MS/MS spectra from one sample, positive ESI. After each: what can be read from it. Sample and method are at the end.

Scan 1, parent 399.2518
strong (>30%): 101.0961 [C6H13O+] 199.0731 [C6H16O5P+] 299.1620 [C12H28O6P+]
medium (5-30%): 83.0857 [C6H11+] 98.9842 [H4O4P+] 143.0104 [C2H8O5P+] 200.0768 311.2936 382.4040
weak (<5%): 125.0003 [C2H6O4P+]
Call: Tentative: Tri(butoxyethyl)phosphate (C18H39O7P, [M+H]+), C(CC)COCCOP(=O)(OCCOCCCC)OCCOCCCC, or a close isomer. Compound class: Organic acids and derivatives > Organic phosphoric acids and derivatives. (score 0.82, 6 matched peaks). Retention 12.0 min.

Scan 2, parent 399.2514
strong (>30%): 101.0962 [C6H13O+] 199.0728 [C6H16O5P+] 299.1609 [C12H28O6P+]
medium (5-30%): 83.0857 [C6H11+] 98.9842 [H4O4P+] 143.0103 [C2H8O5P+] 200.0771 311.2937
weak (<5%): 91.9250 300.1656
Call: C18H39O7P, [M+H]+: Tri(butoxyethyl)phosphate or an isomer (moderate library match). CCCCOCCOP(=O)(OCCOCCCC)OCCOCCCC. Class: Organic phosphoric acids and derivatives. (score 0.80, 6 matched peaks). Retention 12.1 min.

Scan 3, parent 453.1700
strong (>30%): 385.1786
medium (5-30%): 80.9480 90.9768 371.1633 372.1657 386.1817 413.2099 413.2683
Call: No annotation. Retention 12.1 min.

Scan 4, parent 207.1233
strong (>30%): 148.0869 [C8H10N3+] 165.1136 [C8H13N4+] 166.0977 [C8H12N3O+]
medium (5-30%): 83.0605 [C4H7N2+] 124.0869 [C6H10N3+] 149.0706 [C8H9N2O+] 150.0662 [C7H8N3O+] 166.1184 190.0977 [C10H12N3O+] 207.1245 [precursor]
Call: The ion is C10H15N4O+. Retention 12.1 min.

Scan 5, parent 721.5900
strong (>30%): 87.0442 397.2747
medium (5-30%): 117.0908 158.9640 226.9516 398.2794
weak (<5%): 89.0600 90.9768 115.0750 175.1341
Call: Unassigned. Retention 12.2 min.

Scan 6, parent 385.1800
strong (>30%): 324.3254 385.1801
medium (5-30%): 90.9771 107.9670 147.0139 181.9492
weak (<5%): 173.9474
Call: No annotation. Retention 12.2 min.

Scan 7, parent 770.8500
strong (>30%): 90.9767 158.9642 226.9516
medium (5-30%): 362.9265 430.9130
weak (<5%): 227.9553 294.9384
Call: Not annotated. Retention 12.2 min.

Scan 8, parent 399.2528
strong (>30%): 101.0963 [C6H13O+] 199.0730 [C6H16O5P+] 299.1612 [C12H28O6P+]
medium (5-30%): 83.0858 [C6H11+] 98.9842 [H4O4P+] 119.0856 143.0103 [C2H8O5P+] 300.1650 311.2937
weak (<5%): 125.0001 [C2H6O4P+]
Call: [M+H]+ of C18H39O7P. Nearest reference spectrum Tri(butoxyethyl)phosphate, CCCCOCCOP(=O)(OCCOCCCC)OCCOCCCC; the fit is partial, so an isomer is as likely. (Organic acids and derivatives > Organic phosphoric acids and derivatives). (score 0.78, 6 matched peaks). Retention 12.2 min.

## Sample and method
Source given for the study: environmental samples
Mass spectrometer: Q Exactive
Preparation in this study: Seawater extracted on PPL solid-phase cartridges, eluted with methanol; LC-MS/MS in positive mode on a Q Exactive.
Extract: PPL solid-phase extraction
Material: seawater dissolved organic matter
Method: positive mode
Title: Marine DOM Hawaii K-Bay Survey
Accession: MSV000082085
